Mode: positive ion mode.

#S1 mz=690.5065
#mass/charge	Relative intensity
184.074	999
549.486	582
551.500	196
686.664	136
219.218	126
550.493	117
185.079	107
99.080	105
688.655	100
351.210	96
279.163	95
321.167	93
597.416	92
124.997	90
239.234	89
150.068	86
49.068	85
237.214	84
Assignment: Composition C37H73NO8P+; not identified further. Likely class: Glycerophospholipids. Eluted at 9.4 min.
Peaks: 551.500 C35H67O4+; 550.493 C31H69NO4P+; 549.486 C35H65O4+; 99.080 C6H11O+

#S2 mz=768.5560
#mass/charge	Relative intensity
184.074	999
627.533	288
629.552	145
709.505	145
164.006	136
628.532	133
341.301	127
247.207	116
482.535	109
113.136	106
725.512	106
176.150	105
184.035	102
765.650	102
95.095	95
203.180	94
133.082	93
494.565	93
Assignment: Composition C43H79NO8P+; not identified further. Likely class: Glycerophospholipids. Eluted at 12.0 min.
Peaks: 725.512 C41H74O8P+; 709.505 C40H72NO7P+•; 629.552 C41H73O4+; 628.532 C40H70NO4+; 627.533 C41H71O4+; 494.565 C34H72N+; 203.180 C15H23+

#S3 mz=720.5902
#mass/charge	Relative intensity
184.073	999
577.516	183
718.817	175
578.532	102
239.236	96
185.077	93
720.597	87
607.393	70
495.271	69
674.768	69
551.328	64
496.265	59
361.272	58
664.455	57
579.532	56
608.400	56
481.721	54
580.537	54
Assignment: ether phosphatidylcholine; PC O-32:0; C40H82NO7P; [M+H]+. Eluted at 11.2 min.
Peaks: 720.597 C40H83NO7P+ (precursor); 579.532 C37H71O4+; 577.516 C37H69O4+; 361.272 C23H37O3+; 239.236 C16H31O+

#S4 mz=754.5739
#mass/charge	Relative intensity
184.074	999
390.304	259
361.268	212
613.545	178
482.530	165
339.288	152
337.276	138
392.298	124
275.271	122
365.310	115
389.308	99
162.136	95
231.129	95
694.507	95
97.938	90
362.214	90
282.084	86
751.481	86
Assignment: Tentative composition C43H81NO7P+. Likely class: Glycerophospholipids. Eluted at 9.7 min.
Peaks: 482.530 C32H68NO+; 365.310 C26H39N+•; 339.288 C21H39O3+; 275.271 C20H35+

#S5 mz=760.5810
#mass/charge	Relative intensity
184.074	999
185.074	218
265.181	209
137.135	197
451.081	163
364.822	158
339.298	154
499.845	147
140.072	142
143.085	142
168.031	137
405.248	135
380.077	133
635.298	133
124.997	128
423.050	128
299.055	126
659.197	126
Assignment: Level 3: PC 34:1 | C42H82NO8P | [M+H]+. Eluted at 6.3 min.
Peaks: 265.181 C16H25O3+; 143.085 C11H11+

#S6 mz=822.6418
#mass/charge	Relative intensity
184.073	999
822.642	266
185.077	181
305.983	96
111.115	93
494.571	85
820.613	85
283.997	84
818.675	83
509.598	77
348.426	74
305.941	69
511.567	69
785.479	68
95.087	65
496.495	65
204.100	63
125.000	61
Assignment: Lipid: PC O-40:5 (C48H88NO7P, [M+H]+). Eluted at 9.4 min.
Peaks: 822.642 C48H89NO7P+ (precursor); 125.000 C2H6O4P+

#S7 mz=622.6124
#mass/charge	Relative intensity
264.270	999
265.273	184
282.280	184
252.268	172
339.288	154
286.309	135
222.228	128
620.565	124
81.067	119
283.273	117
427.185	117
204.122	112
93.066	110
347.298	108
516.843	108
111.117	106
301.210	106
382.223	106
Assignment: Level 3: Cer 18:1;O2/22:0 | C40H79NO3 | [M+H]+. Eluted at 9.5 min.
Peaks: 339.288 C21H39O3+; 286.309 C18H40NO+; 282.280 C18H36NO+; 252.268 C17H34N+; 111.117 C8H15+

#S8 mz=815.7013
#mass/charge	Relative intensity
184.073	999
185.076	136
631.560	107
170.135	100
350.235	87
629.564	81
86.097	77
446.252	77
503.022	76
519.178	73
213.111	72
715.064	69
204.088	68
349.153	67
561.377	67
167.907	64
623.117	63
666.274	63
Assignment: Level 3: SM 42:1;O2 | C47H95N2O6P | [M+H]+. Eluted at 6.4 min.
Peaks: 629.564 C38H78O4P+; 86.097 C5H12N+

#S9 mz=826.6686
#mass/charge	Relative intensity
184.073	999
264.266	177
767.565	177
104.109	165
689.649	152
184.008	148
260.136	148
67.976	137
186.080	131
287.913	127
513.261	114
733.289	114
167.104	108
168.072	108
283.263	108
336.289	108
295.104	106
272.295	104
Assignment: Level 3: PC O-40:3 | C48H92NO7P | [M+H]+. Eluted at 7.3 min.
Peaks: 336.289 C21H38NO2+; 283.263 C18H35O2+; 272.295 C17H38NO+

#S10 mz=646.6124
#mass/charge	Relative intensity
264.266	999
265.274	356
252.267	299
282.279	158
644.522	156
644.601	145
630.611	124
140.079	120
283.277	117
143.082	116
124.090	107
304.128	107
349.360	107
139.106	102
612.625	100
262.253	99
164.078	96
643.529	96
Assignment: Level 3: Cer 18:1;O2/24:2 | C42H79NO3 | [M+H]+. Eluted at 13.1 min.
Peaks: 282.279 C18H36NO+; 262.253 C18H32N+; 252.267 C17H34N+

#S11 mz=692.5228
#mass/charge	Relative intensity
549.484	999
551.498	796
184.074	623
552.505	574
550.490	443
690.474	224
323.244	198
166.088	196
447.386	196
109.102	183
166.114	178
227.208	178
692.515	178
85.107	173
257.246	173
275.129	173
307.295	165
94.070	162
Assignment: Composition C37H75NO8P+; not identified further. Likely class: Glycerophospholipids. Eluted at 9.9 min.
Peaks: 692.515 C37H75NO8P+ (precursor); 549.484 C35H65O4+; 275.129 C16H19O4+; 257.246 C16H33O2+

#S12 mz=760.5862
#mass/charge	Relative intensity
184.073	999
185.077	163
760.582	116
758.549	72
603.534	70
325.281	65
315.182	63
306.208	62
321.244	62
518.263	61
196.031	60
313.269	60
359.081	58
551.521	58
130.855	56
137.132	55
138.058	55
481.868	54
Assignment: [M+H]+ of PC 34:1, C42H82NO8P (rule-based lipid annotation). Eluted at 7.1 min.
Peaks: 760.582 C42H83NO8P+ (precursor); 603.534 C39H71O4+; 551.521 C39H67O+; 321.244 C20H33O3+; 137.132 C10H17+

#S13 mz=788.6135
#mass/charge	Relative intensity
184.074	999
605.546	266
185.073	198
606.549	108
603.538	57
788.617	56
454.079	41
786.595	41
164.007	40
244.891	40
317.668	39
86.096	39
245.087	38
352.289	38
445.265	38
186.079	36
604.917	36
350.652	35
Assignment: Level 3: PC 36:1 | C44H86NO8P | [M+H]+. Eluted at 7.6 min.
Peaks: 788.617 C44H87NO8P+ (precursor); 605.546 C39H73O4+

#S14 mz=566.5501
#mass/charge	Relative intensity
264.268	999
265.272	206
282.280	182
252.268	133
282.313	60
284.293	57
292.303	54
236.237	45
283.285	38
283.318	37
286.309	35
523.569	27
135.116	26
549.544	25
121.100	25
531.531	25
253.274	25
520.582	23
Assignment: ceramide; Cer 18:1;O2/18:0; C36H71NO3; [M+H]+. Eluted at 12.0 min.
Peaks: 284.293 C18H38NO+; 282.280 C18H36NO+; 264.268 C18H34N+; 252.268 C17H34N+; 236.237 C16H30N+

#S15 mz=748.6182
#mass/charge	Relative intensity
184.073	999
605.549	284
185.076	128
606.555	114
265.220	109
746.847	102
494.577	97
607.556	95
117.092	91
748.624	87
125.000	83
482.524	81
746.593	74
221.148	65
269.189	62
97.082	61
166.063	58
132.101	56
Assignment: [M+H]+ of PC O-34:0, C42H86NO7P (rule-based lipid annotation). Eluted at 12.6 min.
Peaks: 748.624 C42H87NO7P+ (precursor); 605.549 C39H73O4+; 269.189 C19H25O+; 166.063 C5H13NO3P+; 132.101 C6H14NO2+; 125.000 C2H6O4P+; 117.092 C6H13O2+

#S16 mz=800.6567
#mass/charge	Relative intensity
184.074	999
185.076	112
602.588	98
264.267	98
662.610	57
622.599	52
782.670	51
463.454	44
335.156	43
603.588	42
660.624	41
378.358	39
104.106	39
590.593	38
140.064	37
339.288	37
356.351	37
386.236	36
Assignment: Level 3: PC O-38:2 | C46H90NO7P | [M+H]+. Eluted at 7.6 min.
Peaks: 662.610 C42H80NO4+; 602.588 C40H76NO2+; 264.267 C18H34N+

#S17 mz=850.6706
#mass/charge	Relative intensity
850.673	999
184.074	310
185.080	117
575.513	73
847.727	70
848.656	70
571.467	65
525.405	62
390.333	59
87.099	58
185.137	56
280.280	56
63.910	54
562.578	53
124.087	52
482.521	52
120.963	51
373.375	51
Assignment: [M+H]+ of PC O-42:5, C50H92NO7P (rule-based lipid annotation). Eluted at 11.9 min.
Peaks: 850.673 C50H93NO7P+ (precursor); 575.513 C34H72O4P+; 525.405 C31H58O4P+

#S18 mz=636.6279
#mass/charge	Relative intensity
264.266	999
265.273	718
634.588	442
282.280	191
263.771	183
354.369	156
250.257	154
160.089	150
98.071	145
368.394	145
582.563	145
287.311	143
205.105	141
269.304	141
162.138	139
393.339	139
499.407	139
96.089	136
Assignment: Lipid: Cer 18:1;O2/23:0 (C41H81NO3, [M+H]+). Eluted at 11.5 min.
Peaks: 282.280 C18H36NO+

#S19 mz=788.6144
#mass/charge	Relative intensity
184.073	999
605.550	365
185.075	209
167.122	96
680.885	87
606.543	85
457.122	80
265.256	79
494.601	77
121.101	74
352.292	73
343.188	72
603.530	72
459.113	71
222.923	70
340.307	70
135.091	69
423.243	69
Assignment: PC 36:1, C44H86NO8P, [M+H]+; phosphatidylcholine by its class-specific fragments. Eluted at 6.9 min.
Peaks: 606.543 C38H72NO4+; 605.550 C39H73O4+; 603.530 C39H71O4+; 121.101 C9H13+

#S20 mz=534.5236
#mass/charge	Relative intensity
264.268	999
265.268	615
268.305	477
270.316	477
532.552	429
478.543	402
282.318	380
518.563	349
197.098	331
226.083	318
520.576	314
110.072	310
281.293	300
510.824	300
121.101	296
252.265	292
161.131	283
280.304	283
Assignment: ceramide; Cer 18:1;O2/17:0; C35H69NO3; [M+H-H2O]+. Eluted at 10.5 min.
Peaks: 270.316 C18H40N+; 264.268 C18H34N+; 121.101 C9H13+

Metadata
Mass spectrometer: maXis
Run type: blank
Project: WinCF pH Experiments
Keywords: cystic fibrosis
MassIVE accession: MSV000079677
